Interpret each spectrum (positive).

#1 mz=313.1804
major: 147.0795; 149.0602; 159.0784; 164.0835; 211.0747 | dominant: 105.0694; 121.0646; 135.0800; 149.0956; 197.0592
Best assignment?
Ion C20H25O3+, likely [M+H]+ of C20H24O3; structure open. (p = 0.92). tR 483 s.
Peak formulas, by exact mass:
105.0694 = C8H9+
121.0646 = C8H9O+ loss of C12H16O2
135.0800 = C9H11O+ loss of C11H14O2
147.0795 = C10H11O+ loss of C10H14O2
149.0602 = C9H9O2+ loss of C11H16O
149.0956 = C10H13O+ loss of C10H12O2
164.0835 = C10H12O2+•
197.0592 = C13H9O2+ loss of C7H16O
211.0747 = C14H11O2+ loss of C6H14O

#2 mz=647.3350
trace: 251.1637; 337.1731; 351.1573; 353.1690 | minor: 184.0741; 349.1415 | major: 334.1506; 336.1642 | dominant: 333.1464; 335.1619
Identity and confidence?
Unknown. tR 485 s.

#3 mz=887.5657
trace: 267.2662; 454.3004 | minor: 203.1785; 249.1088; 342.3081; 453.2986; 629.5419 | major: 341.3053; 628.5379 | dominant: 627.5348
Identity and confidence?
Ion C47H84O13P+, likely [M+H]+ of C47H83O13P; structure open. Class: Glycerophospholipids. (p = 0.98). tR 497 s.
Peak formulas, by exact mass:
203.1785 = C15H23+
341.3053 = C21H41O3+
627.5348 = C41H71O4+

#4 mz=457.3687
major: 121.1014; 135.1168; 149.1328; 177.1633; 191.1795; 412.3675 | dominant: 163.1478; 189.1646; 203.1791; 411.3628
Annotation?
Ion C30H49O3+, likely [M+H]+ of C30H48O3; structure open. Class: Prenol lipids. (p = 0.95). tR 502 s.
Peak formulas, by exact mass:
121.1014 = C9H13+
135.1168 = C10H15+
149.1328 = C11H17+
163.1478 = C12H19+
177.1633 = C13H21+
189.1646 = C14H21+
191.1795 = C14H23+
203.1791 = C15H23+
411.3628 = C29H47O+ loss of CH2O2
Structure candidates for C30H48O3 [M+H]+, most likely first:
Oleanolic acid, CC1(C)CCC2(C(=O)O)CCC3(C)C(=CCC4C5(C)CCC(O)C(C)(C)C5CCC43C)C2C1, p=30%
Ursolic acid, CC1CCC2(C(=O)O)CCC3(C)C(=CCC4C5(C)CCC(O)C(C)(C)C5CCC43C)C2C1C, p=15%
CC(C)=C1CCC2(C(=O)O)CCC3(C)C(CCC4C5(C)CCC(O)C(C)(C)C5CCC43C)C12, p=8%
28-oxoallobetulin, CC1(C)CCC23CCC4(C)C(CCC5C6(C)CCC(O)C(C)(C)C6CCC54C)C2C1OC3=O, p=4%
Maprounic acid, CC1(C)CCC2(C(=O)O)CC=C3C(C)(CCC4C3(C)CCC3C(C)(C)C(O)CCC43C)C2C1, p=3%
none of these, p=40%

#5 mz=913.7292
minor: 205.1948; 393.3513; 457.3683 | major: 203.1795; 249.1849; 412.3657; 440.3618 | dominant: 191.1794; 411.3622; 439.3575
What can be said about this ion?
The ion is C60H97O6+. (p = 0.96). tR 505 s.
Peak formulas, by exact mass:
191.1794 = C14H23+
203.1795 = C15H23+
205.1948 = C15H25+
249.1849 = C16H25O2+
393.3513 = C29H45+
411.3622 = C29H47O+
439.3575 = C30H47O2+
457.3683 = C30H49O3+

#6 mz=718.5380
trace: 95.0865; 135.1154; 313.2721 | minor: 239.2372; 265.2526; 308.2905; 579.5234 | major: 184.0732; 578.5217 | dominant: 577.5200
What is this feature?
The ion is C39H77NO8P+. Class: Glycerophospholipids. (p = 1.00). tR 517 s.
Peak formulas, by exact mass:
184.0732 = C5H15NO4P+
239.2372 = C16H31O+
265.2526 = C18H33O+
577.5200 = C37H69O4+ loss of C2H8NO4P

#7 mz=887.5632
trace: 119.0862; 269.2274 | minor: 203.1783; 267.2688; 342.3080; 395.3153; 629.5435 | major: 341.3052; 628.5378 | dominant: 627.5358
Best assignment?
Ion C47H84O13P+, likely [M+H]+ of C47H83O13P; structure open. Class: Glycerophospholipids. (p = 0.99). tR 529 s.
Peak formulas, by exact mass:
203.1783 = C15H23+
267.2688 = C18H35O+
341.3052 = C21H41O3+
395.3153 = C24H43O4+
627.5358 = C41H71O4+

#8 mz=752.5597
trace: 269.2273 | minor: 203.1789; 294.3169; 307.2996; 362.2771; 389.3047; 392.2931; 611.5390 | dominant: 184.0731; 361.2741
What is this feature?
The ion is C43H79NO7P+. Class: Glycerophospholipids. (p = 0.99). tR 542 s.
Peak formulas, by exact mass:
184.0731 = C5H15NO4P+
203.1789 = C15H23+
307.2996 = C21H39O+
361.2741 = C23H37O3+
389.3047 = C25H41O3+
611.5390 = C41H71O3+ loss of C2H8NO4P

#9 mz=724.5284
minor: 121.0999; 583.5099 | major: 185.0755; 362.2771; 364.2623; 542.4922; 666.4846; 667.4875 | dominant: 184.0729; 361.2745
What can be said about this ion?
The ion is C41H75NO7P+. Class: Glycerophospholipids. (p = 0.99). tR 560 s.
Peak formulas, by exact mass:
184.0729 = C5H15NO4P+
361.2745 = C23H37O3+
364.2623 = C25H34NO+
542.4922 = C36H64NO2+ loss of C5H11O5P
583.5099 = C39H67O3+ loss of C2H8NO4P
666.4846 = C38H69NO6P+ loss of C3H6O

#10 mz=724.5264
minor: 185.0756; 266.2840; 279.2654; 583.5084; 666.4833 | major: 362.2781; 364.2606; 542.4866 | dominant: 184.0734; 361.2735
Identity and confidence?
The ion is C41H75NO7P+. Class: Glycerophospholipids. (p = 0.99). tR 562 s.
Peak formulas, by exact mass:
184.0734 = C5H15NO4P+
266.2840 = C18H36N+
361.2735 = C23H37O3+
364.2606 = C18H39NO4P+
583.5084 = C39H67O3+ loss of C2H8NO4P
666.4833 = C38H69NO6P+ loss of C3H6O

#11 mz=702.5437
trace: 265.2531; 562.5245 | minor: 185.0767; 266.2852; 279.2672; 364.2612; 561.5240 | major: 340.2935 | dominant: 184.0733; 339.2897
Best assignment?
The ion is C39H77NO7P+. Class: Glycerophospholipids. (p = 1.00). tR 571 s.
Peak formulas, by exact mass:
184.0733 = C5H15NO4P+
279.2672 = C19H35O+
339.2897 = C21H39O3+
364.2612 = C18H39NO4P+
561.5240 = C37H69O3+ loss of C2H8NO4P

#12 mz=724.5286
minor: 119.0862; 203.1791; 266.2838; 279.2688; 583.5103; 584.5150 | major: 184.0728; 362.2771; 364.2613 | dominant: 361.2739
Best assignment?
The ion is C41H75NO7P+. Class: Glycerophospholipids. (p = 1.00). tR 573 s.
Peak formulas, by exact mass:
119.0862 = C9H11+
184.0728 = C5H15NO4P+
203.1791 = C15H23+
266.2838 = C18H36N+
279.2688 = C19H35O+
361.2739 = C23H37O3+
364.2613 = C18H39NO4P+

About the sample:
Source given for the study: food metagenome
Instrument: maXis
Extract: ethanol
Material: food and beverage
Method: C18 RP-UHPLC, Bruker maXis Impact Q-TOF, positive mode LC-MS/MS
Study: Global Foodomics dataset 3500
